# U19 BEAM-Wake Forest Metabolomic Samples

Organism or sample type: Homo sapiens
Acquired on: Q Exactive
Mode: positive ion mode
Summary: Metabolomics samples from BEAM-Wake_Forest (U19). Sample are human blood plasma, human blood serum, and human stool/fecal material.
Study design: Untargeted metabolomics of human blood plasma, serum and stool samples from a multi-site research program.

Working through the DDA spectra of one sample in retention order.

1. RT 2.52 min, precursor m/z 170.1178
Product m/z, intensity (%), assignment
55.0547, 40, C4H7+
67.0546, 26, C5H7+
69.0702, 19, C5H9+
79.0544, 37, C6H7+
81.0700, 20, C6H9+
83.0856, 60, C6H11+
93.0699, 31, C7H9+
95.0856, 22, C7H11+
97.1012, 84, C7H13+
100.1121, 42, C6H14N+
107.0856, 80, C8H11+
109.1013, 20, C8H13+
110.0602, 17, C6H8NO+
111.0806, 24, C7H11O+
124.1124, 37, C8H14N+
125.0964, 100, C8H13O+
130.9668, 17, 
135.0807, 41, C9H11O+
138.0917, 35, C8H12NO+
142.1229, 28, C8H16NO+
153.0912, 24, C9H13O2+
170.1176, 61, C9H16NO2+ (precursor)
-> Composition C9H16NO2+; not identified further.

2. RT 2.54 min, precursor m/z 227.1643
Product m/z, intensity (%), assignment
71.0494, 42, C4H7O+
93.0699, 49, C7H9+
99.0441, 100, C5H7O2+
99.0805, 34, C6H11O+
105.0700, 29, C8H9+
107.0856, 45, C8H11+
109.1014, 28, C8H13+
121.1014, 28, C9H13+
123.0806, 81, C8H11O+
127.0756, 46, C7H11O2+
133.1015, 100, C10H13+
135.0807, 28, 
139.1121, 28, C9H15O+
147.1171, 40, C11H15+
151.1119, 65, C10H15O+
153.0910, 34, C9H13O2+
165.0912, 29, C10H13O2+
173.1328, 54, C13H17+
191.1435, 44, C13H19O+
193.1227, 39, C12H17O2+
209.1174, 34, 
209.1539, 80, C13H21O2+
-> Composition C13H23O3+; not identified further.

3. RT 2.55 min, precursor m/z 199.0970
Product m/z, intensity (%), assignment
55.0184, 12, C3H3O+
81.0700, 11, C6H9+
85.0285, 23, C4H5O2+
93.0699, 21, C7H9+
95.0492, 26, C6H7O+
97.0649, 13, C6H9O+
107.0492, 13, C7H7O+
107.0857, 24, C8H11+
121.1014, 12, C9H13+
123.0806, 12, C8H11O+
125.0964, 66, C8H13O+
128.9510, 28, 
131.9745, 10, 
135.0807, 23, C9H11O+
135.9456, 10, 
141.0550, 11, C7H9O3+
153.0912, 100, C9H13O2+
154.0945, 10, 
155.0703, 10, C8H11O3+
158.9615, 11, 
165.0912, 20, 
181.0862, 18, C10H13O3+
-> Composition C10H15O4+; not identified further.

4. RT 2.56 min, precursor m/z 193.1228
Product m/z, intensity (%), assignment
55.0547, 12, C4H7+
89.0598, 21, 
91.0542, 9, C7H7+
93.0698, 8, C7H9+
105.0700, 54, C8H9+
107.0857, 38, C8H11+
119.0493, 17, C8H7O+
119.0858, 35, C9H11+
120.0810, 12, 
121.0650, 12, C8H9O+
131.0860, 12, C10H11+
133.0650, 11, C9H9O+
133.1015, 45, C10H13+
135.0443, 8, C8H7O2+
135.0808, 17, C9H11O+
147.0806, 11, C10H11O+
147.1171, 100, C11H15+
148.1204, 13, 
149.0962, 9, C10H13O+
157.1013, 21, C12H13+
175.1120, 35, C12H15O+
193.1229, 18, C12H17O2+ (precursor)
-> Level 4: C12H17O2+. May be an in-source fragment of 2.

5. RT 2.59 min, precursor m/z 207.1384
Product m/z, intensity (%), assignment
67.0546, 14, C5H7+
85.0649, 17, C5H9O+
93.0699, 11, C7H9+
95.0856, 100, C7H11+
105.0701, 9, C8H9+
107.0857, 19, C8H11+
119.0858, 24, C9H11+
121.1014, 52, C9H13+
123.0807, 67, C8H11O+
123.1171, 9, C9H15+
131.0859, 10, C10H11+
133.1015, 15, C10H13+
135.1171, 15, C10H15+
147.1171, 13, C11H15+
149.0963, 47, C10H13O+
151.1119, 15, C10H15O+
161.1325, 15, C12H17+
163.1118, 22, C11H15O+
165.1275, 11, C11H17O+
189.1278, 15, C13H17O+
191.1071, 12, C12H15O2+
207.1383, 21, C13H19O2+ (precursor)
-> Composition C13H19O2+; not identified further.

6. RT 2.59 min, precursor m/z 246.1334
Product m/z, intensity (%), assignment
119.0858, 9, C9H11+
121.1014, 100, C9H13+
122.1047, 22, 
123.0806, 11, C8H11O+
124.0875, 9, 
135.1171, 8, C10H15+
149.0963, 7, C10H13O+
163.1117, 22, 
165.0912, 8, C10H13O2+
169.0860, 75, C9H13O3+
170.0894, 8, 
181.1226, 16, 
183.1019, 36, C10H15O3+
189.0913, 7, 
191.1070, 23, 
192.1103, 8, 
193.0865, 14, C11H13O3+
209.1177, 10, 
211.0968, 19, C11H15O4+
227.1279, 16, 
228.1020, 10, 
229.1071, 46, C11H17O5+
-> Likely formula C11H16O5 ([M+NH4]+, ion C11H20NO5+).

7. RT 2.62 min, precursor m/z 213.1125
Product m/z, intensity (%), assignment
83.0856, 8, C6H11+
93.0700, 12, C7H9+
95.0856, 10, C7H11+
99.0441, 10, C5H7O2+
107.0493, 43, C7H7O+
107.0857, 12, C8H11+
109.0650, 8, C7H9O+
121.1015, 8, C9H13+
133.1015, 10, C10H13+
134.1048, 15, 
135.0808, 19, C9H11O+
135.1172, 18, C10H15+
137.0964, 9, C9H13O+
152.1153, 10, 
155.0706, 9, C8H11O3+
163.0753, 33, C10H11O2+
167.0704, 100, C9H11O3+
167.1068, 14, C10H15O2+
177.1276, 8, 
195.1022, 24, C11H15O3+
195.1133, 9, 
213.1124, 21, C11H17O4+ (precursor)
-> Composition C11H17O4+; not identified further.

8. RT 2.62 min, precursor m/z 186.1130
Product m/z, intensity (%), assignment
55.0547, 6, C4H7+
79.0544, 4, C6H7+
81.0700, 12, C6H9+
83.0856, 10, C6H11+
93.0699, 4, 
95.0856, 9, C7H11+
105.9348, 4, 
107.0856, 6, C8H11+
109.0650, 8, C7H9O+
119.9753, 4, 
121.1014, 7, 
123.0807, 17, C8H11O+
125.0963, 7, C8H13O+
126.0916, 100, C7H12NO+
127.0949, 9, 
140.1073, 5, C8H14NO+
141.0914, 4, 
149.0963, 6, 
151.0755, 5, C9H11O2+
163.9403, 6, 
167.1068, 4, 
186.1129, 36, C9H16NO3+ (precursor)
-> Composition C9H16NO3+; not identified further.

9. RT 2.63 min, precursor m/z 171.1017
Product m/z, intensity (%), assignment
55.0547, 7, C4H7+
67.0546, 7, C5H7+
71.0495, 29, C4H7O+
81.0700, 11, C6H9+
83.0857, 7, C6H11+
85.0649, 8, C5H9O+
93.0699, 7, C7H9+
97.1012, 12, C7H13+
100.1121, 16, 
107.0856, 42, C8H11+
109.1013, 13, C8H13+
111.0443, 8, C6H7O2+
111.0806, 8, C7H11O+
125.0964, 60, C8H13O+
130.9668, 7, 
142.1468, 7, 
143.1069, 100, C8H15O2+
144.1102, 9, 
148.9772, 8, 
153.0912, 26, C9H13O2+
154.1228, 9, 
171.1017, 12, C9H15O3+ (precursor)
-> Composition C9H15O3+; not identified further.

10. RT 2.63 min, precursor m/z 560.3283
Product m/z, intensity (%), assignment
69.0338, 12, C4H5O+
70.0654, 10, 
72.0810, 6, 
73.0287, 8, C3H5O2+
83.0492, 13, C5H7O+
86.0966, 14, 
87.0441, 43, C4H7O2+
89.0598, 100, C4H9O2+
95.0492, 7, C6H7O+
99.0441, 37, C5H7O2+
111.0442, 21, C6H7O2+
125.0601, 8, C7H9O2+
131.0707, 8, C6H11O3+
133.0862, 50, C6H13O3+
137.0602, 7, C8H9O2+
151.0967, 5, C6H15O4+
155.0703, 16, C8H11O3+
173.0812, 5, C8H13O4+
177.1122, 12, C8H17O4+
195.1232, 7, C8H19O5+
199.0975, 5, C10H15O4+
261.1335, 5, C12H21O6+
-> Likely formula C24H46O13 ([M+NH4]+, ion C24H50NO13+).

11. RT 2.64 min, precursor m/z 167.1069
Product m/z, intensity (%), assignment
71.0494, 6, C4H7O+
79.0544, 14, C6H7+
81.0700, 20, C6H9+
84.9598, 86, 
89.0597, 8, 
91.0542, 6, C7H7+
93.0699, 17, C7H9+
95.0856, 6, C7H11+
97.0649, 6, C6H9O+
102.9704, 11, 
105.0700, 9, C8H9+
107.0856, 87, C8H11+
108.0890, 9, 
109.0650, 42, C7H9O+
121.1014, 31, C9H13+
123.0807, 8, C8H11O+
123.1171, 6, C9H15+
125.0964, 6, C8H13O+
131.0859, 11, C10H11+
149.0963, 100, C10H13O+
150.0995, 13, 
167.1068, 61, C10H15O2+ (precursor)
-> Composition C10H15O2+; not identified further.

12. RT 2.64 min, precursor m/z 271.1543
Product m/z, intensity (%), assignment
83.0493, 25, C5H7O+
99.0441, 53, C5H7O2+
100.0393, 26, 
109.0650, 29, C7H9O+
113.9639, 35, 
125.0963, 37, C8H13O+
127.0756, 68, C7H11O2+
133.1014, 27, C10H13+
135.0807, 32, C9H11O+
153.0912, 34, C9H13O2+
159.0805, 46, C11H11O+
168.1020, 36, 
177.0913, 25, C11H13O2+
193.1228, 24, C12H17O2+
195.1022, 33, C11H15O3+
197.1178, 25, C11H17O3+
217.1224, 30, C14H17O2+
219.1016, 100, C13H15O3+
226.0524, 44, 
235.1329, 35, C14H19O3+
237.1122, 36, C13H17O4+
237.1485, 87, 
-> Formula only (level 4): ion C14H23O5+; adduct uncertain.

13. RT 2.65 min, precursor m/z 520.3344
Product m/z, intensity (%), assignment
87.0442, 9, C4H7O2+
89.0598, 100, C4H9O2+
90.0631, 5, 
131.0706, 2, C6H11O3+
133.0863, 55, C6H13O3+
134.0896, 3, 
177.1124, 11, C8H17O4+
-> Level 2: undecaethylene glycol | C22H46O12 | [M+NH4]+ | OCCOCCOCCOCCOCCOCCOCCOCCOCCOCCOCCO

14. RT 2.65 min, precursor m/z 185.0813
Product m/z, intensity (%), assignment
110.0364, 5, 
125.0600, 40, C7H9O2+
126.0633, 3, 
139.0394, 4, 
153.0548, 100, C8H9O3+
154.0580, 5, 
154.0626, 25, C8H10O3+•
155.0659, 3, 
169.0497, 5, C8H9O4+
170.0578, 7, 
185.0813, 36, C9H13O4+ (precursor)
-> Likely formula C9H12O4 ([M+H]+, ion C9H13O4+).
Chance of each structure for C9H12O4 [M+H]+: 28% 3,4,5-Trimethoxyphenol, COc1cc(O)cc(OC)c1OC | 14% 2,4,5-trimethoxyphenol, COc1cc(OC)c(OC)cc1O | 3% 2,4,6-Trimethoxyphenol, COc1cc(OC)c(O)c(OC)c1 | 55% none of these

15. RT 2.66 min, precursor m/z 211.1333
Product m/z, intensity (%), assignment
71.0495, 14, C4H7O+
81.0701, 14, C6H9+
85.0649, 20, C5H9O+
93.0700, 22, C7H9+
95.0856, 16, C7H11+
99.0441, 60, C5H7O2+
105.0700, 16, C8H9+
107.0857, 24, C8H11+
109.0650, 29, C7H9O+
113.0598, 15, C6H9O2+
123.0807, 16, C8H11O+
125.0964, 16, C8H13O+
133.1015, 55, C10H13+
135.0808, 25, C9H11O+
147.1171, 21, C11H15+
149.0599, 29, C9H9O2+
151.1121, 27, C10H15O+
153.0912, 100, C9H13O2+
167.1068, 16, C10H15O2+
175.1120, 22, C12H15O+
193.1229, 33, C12H17O2+
211.1332, 22, C12H19O3+ (precursor)
-> Composition C12H19O3+; not identified further.

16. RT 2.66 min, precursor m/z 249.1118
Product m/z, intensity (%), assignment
59.0496, 12, C3H7O+
85.0649, 7, C5H9O+
93.0700, 8, C7H9+
97.0649, 7, C6H9O+
99.0441, 11, C5H7O2+
105.0700, 7, C8H9+
107.0856, 11, C8H11+
109.0650, 8, C7H9O+
123.0808, 8, C8H11O+
129.0702, 10, C10H9+
131.0859, 15, C10H11+
145.1015, 10, C11H13+
149.0966, 9, C10H13O+
159.0805, 23, C11H11O+
161.0963, 10, C11H13O+
171.0806, 7, C12H11O+
187.0758, 20, C12H11O2+
189.0915, 13, C12H13O2+
191.1069, 8, C12H15O2+
231.1015, 11, C14H15O3+
232.0966, 7, 
249.1119, 100, C14H17O4+ (precursor)
-> Composition C14H17O4+; not identified further.

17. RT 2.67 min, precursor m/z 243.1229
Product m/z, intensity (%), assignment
91.0542, 6, C7H7+
107.0857, 5, C8H11+
117.0701, 6, C9H9+
119.0858, 77, C9H11+
120.0891, 7, 
125.0600, 6, C7H9O2+
133.1015, 20, C10H13+
137.0965, 21, C9H13O+
147.0807, 8, C10H11O+
149.0963, 3, 
161.0961, 39, C11H13O+
162.0995, 5, 
163.1118, 4, C11H15O+
165.0911, 59, C10H13O2+
166.0944, 6, 
179.1069, 100, C11H15O2+
180.1102, 12, 
189.0914, 16, C12H13O2+
207.1019, 19, C12H15O3+
208.1052, 3, 
225.1122, 12, C12H17O4+
243.1228, 3, C12H19O5+ (precursor)
-> Composition C12H19O5+; not identified further.

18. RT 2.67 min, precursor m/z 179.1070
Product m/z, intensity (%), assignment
55.0547, 7, C4H7+
57.0704, 7, C4H9+
73.0287, 5, C3H5O2+
85.0285, 6, C4H5O2+
89.0598, 21, 
91.0543, 17, C7H7+
93.0701, 4, 
101.0962, 6, 
105.0700, 7, C8H9+
107.0704, 14, 
107.0857, 4, C8H11+
111.9686, 6, 
117.0701, 6, C9H9+
119.0858, 100, C9H11+
120.0892, 10, 
121.1015, 6, C9H13+
133.1015, 38, C10H13+
134.1049, 5, 
137.0965, 13, C9H13O+
161.0962, 19, C11H13O+
163.1329, 9, 
179.1069, 25, C11H15O2+ (precursor)
-> Composition C11H15O2+; not identified further.

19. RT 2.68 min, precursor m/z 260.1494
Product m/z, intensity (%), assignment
101.0599, 10, C5H9O2+
119.0858, 38, C9H11+
121.1015, 33, C9H13+
127.0757, 8, C7H11O2+
133.1016, 10, C10H13+
137.0965, 10, C9H13O+
161.0962, 24, C11H13O+
163.1118, 9, C11H15O+
165.0912, 53, C10H13O2+
179.1070, 100, C11H15O2+
180.1103, 14, 
181.1226, 11, C11H17O2+
189.0914, 16, C12H13O2+
191.1071, 11, 
207.1020, 32, C12H15O3+
207.1384, 11, 
225.1123, 53, C12H17O4+
225.1484, 9, 
226.1156, 8, 
227.1279, 22, 
243.1230, 17, C12H19O5+
243.1591, 8, 
-> Composition C12H22NO5+; not identified further.

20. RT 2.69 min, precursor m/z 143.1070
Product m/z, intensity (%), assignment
55.0184, 8, C3H3O+
55.0548, 96, C4H7+
67.0546, 9, C5H7+
69.0338, 8, C4H5O+
69.0702, 17, C5H9+
71.0494, 9, C4H7O+
72.0810, 7, 
79.0544, 12, C6H7+
81.0701, 18, C6H9+
83.0857, 56, C6H11+
84.9598, 29, 
85.0649, 9, C5H9O+
97.1013, 100, C7H13+
98.0601, 9, 
98.1046, 8, 
99.0441, 7, C5H7O2+
100.1121, 23, 
107.0857, 18, C8H11+
114.1154, 36, 
120.0238, 20, 
121.9664, 21, 
125.0964, 32, C8H13O+
-> Likely formula C8H14O2 ([M+H]+, ion C8H15O2+).
